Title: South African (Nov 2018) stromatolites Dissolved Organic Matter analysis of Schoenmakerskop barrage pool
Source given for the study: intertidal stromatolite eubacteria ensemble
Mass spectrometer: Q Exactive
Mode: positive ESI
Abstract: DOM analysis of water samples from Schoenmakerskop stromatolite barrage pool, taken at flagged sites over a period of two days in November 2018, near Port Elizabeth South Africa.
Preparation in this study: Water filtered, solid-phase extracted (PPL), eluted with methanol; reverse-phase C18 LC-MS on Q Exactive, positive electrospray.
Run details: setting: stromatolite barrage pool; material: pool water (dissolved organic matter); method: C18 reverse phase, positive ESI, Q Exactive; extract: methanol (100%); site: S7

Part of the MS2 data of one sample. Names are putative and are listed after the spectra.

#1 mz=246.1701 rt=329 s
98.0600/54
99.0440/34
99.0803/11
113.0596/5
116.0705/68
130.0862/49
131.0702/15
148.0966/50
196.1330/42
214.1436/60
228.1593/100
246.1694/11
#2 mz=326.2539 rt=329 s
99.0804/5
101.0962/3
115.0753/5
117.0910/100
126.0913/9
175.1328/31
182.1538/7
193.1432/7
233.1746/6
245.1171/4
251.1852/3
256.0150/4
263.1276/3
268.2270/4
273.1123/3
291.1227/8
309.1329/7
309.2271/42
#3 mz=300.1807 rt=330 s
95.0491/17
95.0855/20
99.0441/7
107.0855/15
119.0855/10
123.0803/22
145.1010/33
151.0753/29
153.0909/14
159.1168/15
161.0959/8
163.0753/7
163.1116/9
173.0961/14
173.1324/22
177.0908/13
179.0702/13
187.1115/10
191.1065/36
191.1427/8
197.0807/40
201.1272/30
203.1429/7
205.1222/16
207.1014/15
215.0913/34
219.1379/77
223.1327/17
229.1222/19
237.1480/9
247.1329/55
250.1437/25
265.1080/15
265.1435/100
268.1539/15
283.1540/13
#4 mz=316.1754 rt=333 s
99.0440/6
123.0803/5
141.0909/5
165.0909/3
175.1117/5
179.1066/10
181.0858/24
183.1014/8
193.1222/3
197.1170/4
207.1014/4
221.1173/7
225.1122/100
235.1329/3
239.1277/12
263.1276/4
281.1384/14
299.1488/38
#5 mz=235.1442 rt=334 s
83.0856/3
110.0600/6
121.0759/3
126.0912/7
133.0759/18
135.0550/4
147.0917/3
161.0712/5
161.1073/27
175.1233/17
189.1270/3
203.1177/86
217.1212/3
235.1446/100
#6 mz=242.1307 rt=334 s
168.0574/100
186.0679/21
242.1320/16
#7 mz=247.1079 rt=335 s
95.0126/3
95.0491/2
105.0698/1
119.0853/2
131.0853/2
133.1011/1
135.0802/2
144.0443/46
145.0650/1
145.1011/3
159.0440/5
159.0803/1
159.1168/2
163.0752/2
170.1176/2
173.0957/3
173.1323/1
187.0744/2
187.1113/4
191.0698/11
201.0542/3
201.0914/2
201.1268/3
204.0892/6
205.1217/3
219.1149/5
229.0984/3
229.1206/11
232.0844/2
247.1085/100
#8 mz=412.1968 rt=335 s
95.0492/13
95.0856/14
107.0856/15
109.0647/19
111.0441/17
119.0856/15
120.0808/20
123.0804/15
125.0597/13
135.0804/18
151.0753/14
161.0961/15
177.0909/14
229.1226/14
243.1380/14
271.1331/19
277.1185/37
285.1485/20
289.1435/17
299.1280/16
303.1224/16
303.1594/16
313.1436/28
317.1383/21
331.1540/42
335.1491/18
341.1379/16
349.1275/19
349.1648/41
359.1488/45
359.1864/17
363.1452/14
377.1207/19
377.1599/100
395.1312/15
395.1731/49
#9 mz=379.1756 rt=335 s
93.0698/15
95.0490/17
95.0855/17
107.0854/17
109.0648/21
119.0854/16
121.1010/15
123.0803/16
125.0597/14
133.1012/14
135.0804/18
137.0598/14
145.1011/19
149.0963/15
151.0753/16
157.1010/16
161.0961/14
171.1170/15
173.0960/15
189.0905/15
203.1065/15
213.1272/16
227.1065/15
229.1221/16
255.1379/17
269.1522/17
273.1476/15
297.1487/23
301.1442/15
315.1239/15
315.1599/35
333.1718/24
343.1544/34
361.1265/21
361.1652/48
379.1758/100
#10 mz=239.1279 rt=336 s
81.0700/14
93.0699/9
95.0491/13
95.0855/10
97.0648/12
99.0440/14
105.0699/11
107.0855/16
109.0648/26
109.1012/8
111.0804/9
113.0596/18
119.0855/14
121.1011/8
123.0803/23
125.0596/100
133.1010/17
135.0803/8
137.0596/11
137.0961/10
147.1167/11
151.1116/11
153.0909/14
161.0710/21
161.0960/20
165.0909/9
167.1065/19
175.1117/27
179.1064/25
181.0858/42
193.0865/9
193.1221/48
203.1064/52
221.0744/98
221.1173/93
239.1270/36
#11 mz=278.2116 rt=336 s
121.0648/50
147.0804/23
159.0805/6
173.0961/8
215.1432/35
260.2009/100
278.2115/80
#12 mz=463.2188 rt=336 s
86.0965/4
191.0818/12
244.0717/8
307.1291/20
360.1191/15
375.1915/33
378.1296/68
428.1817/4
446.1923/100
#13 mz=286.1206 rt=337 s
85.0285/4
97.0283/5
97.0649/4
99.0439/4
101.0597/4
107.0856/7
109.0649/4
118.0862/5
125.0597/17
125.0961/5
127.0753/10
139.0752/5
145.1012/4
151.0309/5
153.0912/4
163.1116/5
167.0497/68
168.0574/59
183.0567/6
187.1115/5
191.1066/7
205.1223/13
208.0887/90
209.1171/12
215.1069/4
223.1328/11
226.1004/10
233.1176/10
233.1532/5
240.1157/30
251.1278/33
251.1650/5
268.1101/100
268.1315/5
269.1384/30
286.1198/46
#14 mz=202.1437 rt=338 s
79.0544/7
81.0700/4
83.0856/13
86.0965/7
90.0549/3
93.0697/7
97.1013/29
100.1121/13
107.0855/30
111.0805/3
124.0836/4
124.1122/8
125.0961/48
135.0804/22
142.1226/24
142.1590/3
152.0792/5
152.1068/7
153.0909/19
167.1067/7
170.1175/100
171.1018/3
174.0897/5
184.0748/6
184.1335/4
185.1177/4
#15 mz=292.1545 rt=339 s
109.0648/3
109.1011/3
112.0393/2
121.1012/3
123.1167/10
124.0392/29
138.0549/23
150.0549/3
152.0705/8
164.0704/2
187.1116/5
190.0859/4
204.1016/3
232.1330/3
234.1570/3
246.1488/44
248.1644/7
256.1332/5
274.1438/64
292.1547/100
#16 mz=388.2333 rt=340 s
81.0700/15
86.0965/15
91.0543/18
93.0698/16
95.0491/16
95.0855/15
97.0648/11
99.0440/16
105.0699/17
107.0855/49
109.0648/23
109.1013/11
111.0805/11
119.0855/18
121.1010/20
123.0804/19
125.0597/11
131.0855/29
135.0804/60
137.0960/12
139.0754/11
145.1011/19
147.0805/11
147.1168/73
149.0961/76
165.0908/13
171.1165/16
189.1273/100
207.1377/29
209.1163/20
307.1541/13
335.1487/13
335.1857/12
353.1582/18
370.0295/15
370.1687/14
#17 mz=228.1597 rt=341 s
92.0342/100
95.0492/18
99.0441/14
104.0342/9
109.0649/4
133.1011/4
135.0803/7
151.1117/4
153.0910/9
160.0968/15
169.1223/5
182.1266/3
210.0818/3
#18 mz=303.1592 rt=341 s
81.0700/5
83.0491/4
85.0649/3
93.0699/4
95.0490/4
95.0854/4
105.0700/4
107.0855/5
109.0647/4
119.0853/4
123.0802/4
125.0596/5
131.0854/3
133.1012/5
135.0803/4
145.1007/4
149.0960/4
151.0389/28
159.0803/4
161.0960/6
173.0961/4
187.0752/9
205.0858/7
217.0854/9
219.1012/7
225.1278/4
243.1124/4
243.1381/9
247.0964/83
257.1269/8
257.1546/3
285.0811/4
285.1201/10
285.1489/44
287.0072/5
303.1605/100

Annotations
1 (246.1701): Ion formula C12H24NO4+; adduct and structure open.
Annotated peaks: 98.0600 C5H8NO+; 99.0440 C5H7O2+; 99.0803 C6H11O+; 113.0596 C6H9O2+; 116.0705 C5H10NO2+; 130.0862 C6H12NO2+; 131.0702 C6H11O3+; 148.0966 C6H14NO3+ (C6H10O lost); 196.1330 C11H18NO2+ (CH6O2 lost); 214.1436 C11H20NO3+ (CH4O lost); 228.1593 C12H22NO3+ (H2O lost); 246.1694 C12H24NO4+ precursor
2 (326.2539): Ion C15H36NO6+, likely [M+NH4]+ of C15H32O6; structure open.
Annotated peaks: 99.0804 C6H11O+; 115.0753 C6H11O2+; 117.0910 C6H13O2+; 175.1328 C9H19O3+; 193.1432 C9H21O4+; 233.1746 C12H25O4+ (C3H11NO2 lost); 309.2271 C15H33O6+ (NH3 lost)
3 (300.1807): Ion formula C15H26NO5+; adduct and structure open.
Annotated peaks: 95.0491 C6H7O+; 95.0855 C7H11+; 99.0441 C5H7O2+; 107.0855 C8H11+; 119.0855 C9H11+; 123.0803 C8H11O+; 145.1010 C11H13+; 151.0753 C9H11O2+; 153.0909 C9H13O2+; 159.1168 C12H15+; 161.0959 C11H13O+; 163.0753 C10H11O2+; 163.1116 C11H15O+; 173.0961 C12H13O+; 173.1324 C13H17+; 187.1115 C13H15O+; 191.1065 C12H15O2+; 191.1427 C13H19O+; 197.0807 C10H13O4+; 201.1272 C14H17O+ (CH9NO4 lost); 203.1429 C14H19O+ (CH7NO4 lost); 205.1222 C13H17O2+ (C2H9NO3 lost); 207.1014 C12H15O3+ (C3H11NO2 lost); 215.0913 C10H15O5+ (C5H11N lost); 219.1379 C14H19O2+ (CH7NO3 lost); 223.1327 C13H19O3+ (C2H7NO2 lost); 229.1222 C15H17O2+ (H9NO3 lost); 237.1480 C14H21O3+ (CH5NO2 lost); 247.1329 C15H19O3+ (2 H2O + NH3 lost); 250.1437 C14H20NO3+ (CH6O2 lost); 265.1435 C15H21O4+ (H2O + NH3 lost); 268.1539 C14H22NO4+ (CH4O lost); 283.1540 C15H23O5+ (NH3 lost)
4 (316.1754): Ion C15H26NO6+, likely [M+NH4]+ of C15H22O6; structure open.
Annotated peaks: 99.0440 C5H7O2+; 123.0803 C8H11O+; 141.0909 C8H13O2+; 175.1117 C12H15O+; 179.1066 C11H15O2+; 181.0858 C10H13O3+; 183.1014 C10H15O3+; 221.1173 C13H17O3+ (C2H9NO3 lost); 225.1122 C12H17O4+ (C3H9NO2 lost); 239.1277 C13H19O4+ (C2H7NO2 lost); 263.1276 C15H19O4+ (2 H2O + NH3 lost); 281.1384 C15H21O5+ (H2O + NH3 lost); 299.1488 C15H23O6+ (NH3 lost)
5 (235.1442): Ion C13H19N2O2+, likely [M+H]+ of C13H18N2O2; structure open.
Possible structures for C13H18N2O2 [M+H]+ (probability): Fungerin, COC(=O)C=Cc1ncn(C)c1CC=C(C)C 9%; Visoltricin, COC(=O)C=Cc1c(CC=C(C)C)ncn1C 4%; other 87%
Annotated peaks: 110.0600 C6H8NO+; 126.0912 C7H12NO+; 133.0759 C8H9N2+; 135.0550 C7H7N2O+; 161.0712 C9H9N2O+ (C4H10O lost); 161.1073 C10H13N2+ (C3H6O2 lost); 175.1233 C11H15N2+ (C2H4O2 lost); 203.1177 C12H15N2O+ (CH4O lost); 235.1446 C13H19N2O2+ precursor
6 (242.1307): threo-Dihydrobupropion, CC(NC(C)(C)C)C(O)c1cccc(Cl)c1; C13H20ClNO, [M+H]+. No standard was run. Class: Benzene and substituted derivatives.
Possible structures for C13H20ClNO [M+H]+ (probability): threo-Dihydrobupropion, CC(NC(C)(C)C)C(O)c1cccc(Cl)c1 93%; other 7%
Annotated peaks: 168.0574 C9H11ClN+ (C4H10O lost); 186.0679 C9H13ClNO+ (C4H8 lost); 242.1320 C13H21ClNO+ precursor
7 (247.1079): Ion C13H15N2O3+, likely [M+H]+ of C13H14N2O3; structure open.
Annotated peaks: 95.0126 C5H3O2+; 144.0443 C9H6NO+; 145.1011 C11H13+; 159.0440 C10H7O2+ (C3H8N2O lost); 159.1168 C12H15+ (CN2O3 lost); 173.0957 C12H13O+ (CH2N2O2 lost); 191.0698 C11H11O3+ (C2H4N2 lost); 201.0542 C12H9O3+ (CH6N2 lost); 204.0892 C11H12N2O2+•; 247.1085 C13H15N2O3+ precursor
8 (412.1968): Ion C20H30NO8+, likely [M+NH4]+ of C20H26O8; structure open.
Annotated peaks: 95.0492 C6H7O+; 95.0856 C7H11+; 107.0856 C8H11+; 109.0647 C7H9O+; 111.0441 C6H7O2+; 119.0856 C9H11+; 123.0804 C8H11O+; 125.0597 C7H9O2+; 135.0804 C9H11O+; 151.0753 C9H11O2+; 161.0961 C11H13O+; 177.0909 C11H13O2+; 229.1226 C15H17O2+; 243.1380 C16H19O2+; 271.1331 C17H19O3+; 285.1485 C18H21O3+; 289.1435 C17H21O4+; 299.1280 C18H19O4+; 303.1224 C17H19O5+; 303.1594 C18H23O4+; 313.1436 C19H21O4+ (CH9NO4 lost); 317.1383 C18H21O5+ (C2H9NO3 lost); 331.1540 C19H23O5+ (CH7NO3 lost); 335.1491 C18H23O6+ (C2H7NO2 lost); 341.1379 C20H21O5+ (H9NO3 lost); 349.1275 C18H21O7+ (C2H9NO lost); 349.1648 C19H25O6+ (CH5NO2 lost); 359.1488 C20H23O6+ (2 H2O + NH3 lost); 377.1599 C20H25O7+ (H2O + NH3 lost)
9 (379.1756): Ion C20H27O7+, likely [M+H]+ of C20H26O7; structure open.
Annotated peaks: 93.0698 C7H9+; 95.0490 C6H7O+; 95.0855 C7H11+; 107.0854 C8H11+; 109.0648 C7H9O+; 119.0854 C9H11+; 123.0803 C8H11O+; 125.0597 C7H9O2+; 133.1012 C10H13+; 135.0804 C9H11O+; 137.0598 C8H9O2+; 145.1011 C11H13+; 149.0963 C10H13O+; 151.0753 C9H11O2+; 157.1010 C12H13+; 161.0961 C11H13O+; 171.1170 C13H15+; 173.0960 C12H13O+; 189.0905 C12H13O2+; 203.1065 C13H15O2+; 213.1272 C15H17O+; 227.1065 C15H15O2+; 229.1221 C15H17O2+; 255.1379 C17H19O2+; 273.1476 C17H21O3+; 297.1487 C19H21O3+ (CH6O4 lost); 301.1442 C18H21O4+ (C2H6O3 lost); 315.1599 C19H23O4+ (CH2O2 + H2O lost); 343.1544 C20H23O5+ (2 H2O lost); 361.1652 C20H25O6+ (H2O lost); 379.1758 C20H27O7+ precursor
10 (239.1279): Ion formula C13H19O4+; adduct and structure open.
Annotated peaks: 81.0700 C6H9+; 93.0699 C7H9+; 95.0491 C6H7O+; 95.0855 C7H11+; 97.0648 C6H9O+; 99.0440 C5H7O2+; 105.0699 C8H9+; 107.0855 C8H11+; 109.0648 C7H9O+; 109.1012 C8H13+; 111.0804 C7H11O+; 113.0596 C6H9O2+; 119.0855 C9H11+; 123.0803 C8H11O+; 125.0596 C7H9O2+; 133.1010 C10H13+; 135.0803 C9H11O+; 137.0596 C8H9O2+; 137.0961 C9H13O+; 147.1167 C11H15+ (C2H4O4 lost); 151.1116 C10H15O+ (C3H4O3 lost); 153.0909 C9H13O2+ (C4H6O2 lost); 161.0960 C11H13O+ (C2H6O3 lost); 165.0909 C10H13O2+ (C3H6O2 lost); 167.1065 C10H15O2+ (C3H4O2 lost); 175.1117 C12H15O+ (CH2O2 + H2O lost); 179.1064 C11H15O2+ (C2H4O2 lost); 181.0858 C10H13O3+ (C3H6O lost); 193.0865 C11H13O3+ (C2H6O lost); 193.1221 C12H17O2+ (CH2O2 lost); 203.1064 C13H15O2+ (2 H2O lost); 221.1173 C13H17O3+ (H2O lost); 239.1270 C13H19O4+ precursor
11 (278.2116): Venlafaxine, C17H27NO2, [M+H]+, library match (level 2). SMILES COc1ccc(C(CN(C)C)C2(O)CCCCC2)cc1.
Annotated peaks: 121.0648 C8H9O+; 147.0804 C10H11O+; 215.1432 C15H19O+ (C2H9NO lost); 260.2009 C17H26NO+ (H2O lost); 278.2115 C17H28NO2+ precursor
12 (463.2188): Ion formula C22H31N4O7+; adduct and structure open.
Annotated peaks: 86.0965 C5H12N+; 191.0818 C10H11N2O2+; 244.0717 C12H10N3O3+; 307.1291 C15H19N2O5+; 360.1191 C17H18N3O6+; 375.1915 C20H27N2O5+ (C2H4N2O2 lost); 378.1296 C17H20N3O7+ (C5H11N lost); 446.1923 C22H28N3O7+ (NH3 lost)
13 (286.1206): Ion C14H21ClNO3+, likely [M+H]+ of C14H20ClNO3; structure open.
Annotated peaks: 85.0285 C4H5O2+; 97.0283 C5H5O2+; 97.0649 C6H9O+; 99.0439 C5H7O2+; 101.0597 C5H9O2+; 107.0856 C8H11+; 109.0649 C7H9O+; 118.0862 C5H12NO2+; 125.0597 C7H9O2+; 125.0961 C8H13O+; 127.0753 C7H11O2+; 139.0752 C8H11O2+; 145.1012 C11H13+; 151.0309 C9H8Cl+; 153.0912 C9H13O2+; 163.1116 C11H15O+; 167.0497 C9H10ClN+•; 168.0574 C9H11ClN+; 183.0567 C10H12ClO+; 187.1115 C13H15O+ (CH6ClNO2 lost); 191.1066 C12H15O2+ (C2H6ClNO lost); 205.1223 C13H17O2+ (CH4ClNO lost); 208.0887 C12H15ClN+ (C2H6O3 lost); 209.1171 C12H17O3+ (C2H4ClN lost); 223.1328 C13H19O3+ (CH2ClN lost); 240.1157 C13H19ClNO+ (CH2O2 lost); 268.1101 C14H19ClNO2+ (H2O lost); 286.1198 C14H21ClNO3+ precursor
14 (202.1437): Ion C10H20NO3+, likely [M+H]+ of C10H19NO3; structure open.
Possible structures for C10H19NO3 [M+H]+ (probability): methyl 9-amino-9-oxononanoate, COC(=O)CCCCCCCC(N)=O 42%; 10-amino-10-oxodecanoic acid, NC(=O)CCCCCCCCC(=O)O 3%; 8-amino-3,6-dimethyl-8-oxooctanoic acid, CC(CCC(C)CC(=O)O)CC(N)=O 3%; other 52%
Annotated peaks: 79.0544 C6H7+; 81.0700 C6H9+; 83.0856 C6H11+; 86.0965 C5H12N+; 93.0697 C7H9+; 97.1013 C7H13+; 100.1121 C6H14N+; 107.0855 C8H11+ (C2H9NO3 lost); 124.1122 C8H14N+ (C2H6O3 lost); 125.0961 C8H13O+ (C2H7NO2 lost); 135.0804 C9H11O+ (CH9NO2 lost); 142.1226 C8H16NO+ (C2H4O2 lost); 152.1068 C9H14NO+ (CH6O2 lost); 153.0909 C9H13O2+ (CH7NO lost); 167.1067 C10H15O2+ (H2O + NH3 lost); 170.1175 C9H16NO2+ (CH4O lost); 184.1335 C10H18NO2+ (H2O lost)
15 (292.1545): Ion C16H22NO4+, likely [M+H]+ of C16H21NO4; structure open.
Annotated peaks: 109.0648 C7H9O+; 109.1011 C8H13+; 123.1167 C9H15+; 124.0392 C6H6NO2+; 138.0549 C7H8NO2+; 152.0705 C8H10NO2+; 187.1116 C13H15O+; 190.0859 C11H12NO2+; 204.1016 C12H14NO2+ (C4H8O2 lost); 232.1330 C14H18NO2+ (C2H4O2 lost); 246.1488 C15H20NO2+ (CH2O2 lost); 248.1644 C15H22NO2+ (CO2 lost); 256.1332 C16H18NO2+ (2 H2O lost); 274.1438 C16H20NO3+ (H2O lost); 292.1547 C16H22NO4+ precursor
16 (388.2333): Ion C19H34NO7+, likely [M+NH4]+ of C19H30O7; structure open.
Annotated peaks: 81.0700 C6H9+; 91.0543 C7H7+; 93.0698 C7H9+; 95.0491 C6H7O+; 95.0855 C7H11+; 97.0648 C6H9O+; 99.0440 C5H7O2+; 105.0699 C8H9+; 107.0855 C8H11+; 109.0648 C7H9O+; 109.1013 C8H13+; 111.0805 C7H11O+; 119.0855 C9H11+; 123.0804 C8H11O+; 125.0597 C7H9O2+; 131.0855 C10H11+; 135.0804 C9H11O+; 137.0960 C9H13O+; 139.0754 C8H11O2+; 145.1011 C11H13+; 147.0805 C10H11O+; 147.1168 C11H15+; 149.0961 C10H13O+; 165.0908 C10H13O2+; 171.1165 C13H15+; 189.1273 C13H17O+; 207.1377 C13H19O2+; 209.1163 C12H17O3+; 307.1541 C17H23O5+ (C2H11NO2 lost); 335.1857 C19H27O5+ (2 H2O + NH3 lost)
17 (228.1597): Ion formula C12H22NO3+; adduct and structure open.
Annotated peaks: 92.0342 C2H6NO3+; 95.0492 C6H7O+; 99.0441 C5H7O2+; 104.0342 C3H6NO3+; 109.0649 C7H9O+; 135.0803 C9H11O+ (C3H11NO2 lost); 153.0910 C9H13O2+ (C3H9NO lost); 160.0968 C7H14NO3+ (C5H8 lost); 169.1223 C10H17O2+ (C2H5NO lost)
18 (303.1592): Ion formula C18H23O4+; adduct and structure open.
Annotated peaks: 81.0700 C6H9+; 83.0491 C5H7O+; 85.0649 C5H9O+; 93.0699 C7H9+; 95.0490 C6H7O+; 95.0854 C7H11+; 105.0700 C8H9+; 107.0855 C8H11+; 109.0647 C7H9O+; 119.0853 C9H11+; 123.0802 C8H11O+; 125.0596 C7H9O2+; 131.0854 C10H11+; 133.1012 C10H13+; 135.0803 C9H11O+; 145.1007 C11H13+; 149.0960 C10H13O+; 151.0389 C8H7O3+; 159.0803 C11H11O+; 161.0960 C11H13O+; 173.0961 C12H13O+; 187.0752 C12H11O2+; 205.0858 C12H13O3+ (C6H10O lost); 217.0854 C13H13O3+ (C5H10O lost); 219.1012 C13H15O3+ (C5H8O lost); 225.1278 C16H17O+ (C2H6O3 lost); 243.1381 C16H19O2+ (C2H4O2 lost); 247.0964 C14H15O4+ (C4H8 lost); 285.1489 C18H21O3+ (H2O lost); 303.1605 C18H23O4+ precursor
